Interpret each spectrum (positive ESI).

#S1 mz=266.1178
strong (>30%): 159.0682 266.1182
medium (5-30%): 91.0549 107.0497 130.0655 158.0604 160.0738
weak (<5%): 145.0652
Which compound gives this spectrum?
C17H16NO2+; most likely C17H15NO2 as [M+H]+. No structure assigned. Estimated probability 0.91. RT = 7.8 min.
Peaks: 266.1182 precursor | 159.0682 C10H9NO+• | 158.0604 C10H8NO+ (loss of C7H8O) | 130.0655 C9H8N+ (loss of C8H8O2) | 107.0497 C7H7O+ (loss of C10H9NO) | 91.0549 C7H7+ (loss of C10H9NO2)

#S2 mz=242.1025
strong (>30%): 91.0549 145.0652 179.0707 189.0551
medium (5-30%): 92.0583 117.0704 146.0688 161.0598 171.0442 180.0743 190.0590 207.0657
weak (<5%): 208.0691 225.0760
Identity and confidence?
C11H16NO5+; most likely C11H12O5 as [M+NH4]+. No structure assigned. Estimated probability 0.99. RT = 7.8 min.
Chance of each structure for C11H12O5 [M+NH4]+: 2-Benzyl-2-hydroxybutanedioic acid, O=C(O)CC(O)(Cc1ccccc1)C(=O)O 50% | not listed 50%
Peaks: 207.0657 C11H11O4+ (loss of H2O + NH3) | 189.0551 C11H9O3+ (loss of 2 H2O + NH3) | 179.0707 C10H11O3+ (loss of CH5NO2) | 171.0442 C11H7O2+ (loss of H9NO3) | 161.0598 C10H9O2+ (loss of CH7NO3) | 145.0652 C10H9O+ (loss of CH7NO4) | 117.0704 C9H9+ (loss of C2H7NO5) | 91.0549 C7H7+ (loss of C4H9NO5)

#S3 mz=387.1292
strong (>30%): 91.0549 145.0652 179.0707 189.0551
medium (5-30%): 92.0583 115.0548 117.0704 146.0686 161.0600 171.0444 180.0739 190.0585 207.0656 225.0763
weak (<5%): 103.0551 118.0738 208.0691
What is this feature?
C17H23O10+; most likely C17H22O10 as [M+H]+. No structure assigned. Estimated probability 0.99. RT = 7.9 min.
Peaks: 225.0763 C11H13O5+ (loss of C6H10O5) | 207.0656 C11H11O4+ (loss of C6H12O6) | 189.0551 C11H9O3+ (loss of C6H14O7) | 179.0707 C10H11O3+ | 171.0444 C11H7O2+ | 161.0600 C10H9O2+ | 145.0652 C10H9O+ | 117.0704 C9H9+ | 115.0548 C9H7+ | 91.0549 C7H7+

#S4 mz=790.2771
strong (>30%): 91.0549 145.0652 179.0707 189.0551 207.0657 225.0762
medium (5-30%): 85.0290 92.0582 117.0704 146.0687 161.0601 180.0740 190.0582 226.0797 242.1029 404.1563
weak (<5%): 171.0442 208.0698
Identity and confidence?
C34H48NO20+; most likely C17H22O10 as [2M+NH4]+. No structure assigned. This ion alone may not settle the call. Estimated probability 0.91. RT = 7.9 min.
Peaks: 404.1563 C17H26NO10+ | 242.1029 C11H16NO5+ | 225.0762 C11H13O5+ | 207.0657 C11H11O4+ | 189.0551 C11H9O3+ | 179.0707 C10H11O3+ | 171.0442 C11H7O2+ | 161.0601 C10H9O2+ | 145.0652 C10H9O+ | 117.0704 C9H9+ | 91.0549 C7H7+ | 85.0290 C4H5O2+

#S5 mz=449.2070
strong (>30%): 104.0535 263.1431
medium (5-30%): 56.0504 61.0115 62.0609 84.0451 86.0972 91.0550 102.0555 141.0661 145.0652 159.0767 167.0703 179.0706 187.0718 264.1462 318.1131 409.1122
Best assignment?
C18H33N4O7S+; most likely C18H32N4O7S as [M+H]+. No structure assigned. Estimated probability 0.99. RT = 7.9 min.
Peaks: 318.1131 C12H20N3O5S+ (loss of C6H13NO2) | 263.1431 C11H23N2O3S+ (loss of C7H10N2O4) | 187.0718 C7H11N2O4+ | 179.0706 C10H11O3+ | 167.0703 C9H11O3+ | 159.0767 C6H11N2O3+ | 145.0652 C10H9O+ | 141.0661 C6H9N2O2+ | 104.0535 C4H10NS+ | 102.0555 C4H8NO2+ | 91.0550 C7H7+ | 86.0972 C5H12N+ | 84.0451 C4H6NO+ | 62.0609 C2H8NO+ | 61.0115 C2H5S+ | 56.0504 C3H6N+

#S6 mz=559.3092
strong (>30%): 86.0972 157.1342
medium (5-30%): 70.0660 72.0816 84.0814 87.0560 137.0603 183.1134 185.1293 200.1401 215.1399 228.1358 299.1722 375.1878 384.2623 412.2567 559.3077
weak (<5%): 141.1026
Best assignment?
C24H43N6O9+; most likely C24H42N6O9 as [M+H]+. No structure assigned. Estimated probability 1.00. RT = 7.9 min.
Peaks: 559.3077 precursor | 228.1358 C10H18N3O3+ | 215.1399 C10H19N2O3+ | 200.1401 C9H18N3O2+ | 185.1293 C9H17N2O2+ | 183.1134 C9H15N2O2+ | 157.1342 C8H17N2O+ | 141.1026 C7H13N2O+ | 137.0603 C8H9O2+ | 87.0560 C3H7N2O+ | 86.0972 C5H12N+ | 84.0814 C5H10N+ | 72.0816 C4H10N+ | 70.0660 C4H8N+

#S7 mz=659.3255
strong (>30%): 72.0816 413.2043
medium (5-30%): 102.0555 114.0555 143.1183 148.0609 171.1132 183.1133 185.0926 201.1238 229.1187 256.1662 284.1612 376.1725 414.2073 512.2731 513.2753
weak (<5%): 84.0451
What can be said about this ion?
C28H47N6O12+; most likely C28H46N6O12 as [M+H]+. No structure assigned. Estimated probability 0.99. RT = 7.9 min.
Chance of each structure for C28H46N6O12 [M+H]+: CC(=O)NC(C)C(=O)NC(C)C(=O)NC(C(=O)NC(CCC(=O)O)C(=O)NC(C(=O)NC(CCC(=O)O)C(=O)O)C(C)C)C(C)C (in silico) 12% | not listed 88%
Peaks: 376.1725 C15H26N3O8+ | 284.1612 C13H22N3O4+ | 256.1662 C12H22N3O3+ | 229.1187 C10H17N2O4+ | 201.1238 C9H17N2O3+ | 185.0926 C8H13N2O3+ | 183.1133 C9H15N2O2+ | 171.1132 C8H15N2O2+ | 148.0609 C5H10NO4+ | 143.1183 C7H15N2O+ | 114.0555 C5H8NO2+ | 102.0555 C4H8NO2+ | 72.0816 C4H10N+

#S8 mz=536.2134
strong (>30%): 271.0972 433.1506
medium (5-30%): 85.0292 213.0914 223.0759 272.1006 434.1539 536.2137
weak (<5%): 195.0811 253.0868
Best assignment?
Unassigned. RT = 7.9 min

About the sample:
Organism: Cyrtopodium glutiniferum
Instrument: Q Exactive Plus
Preparation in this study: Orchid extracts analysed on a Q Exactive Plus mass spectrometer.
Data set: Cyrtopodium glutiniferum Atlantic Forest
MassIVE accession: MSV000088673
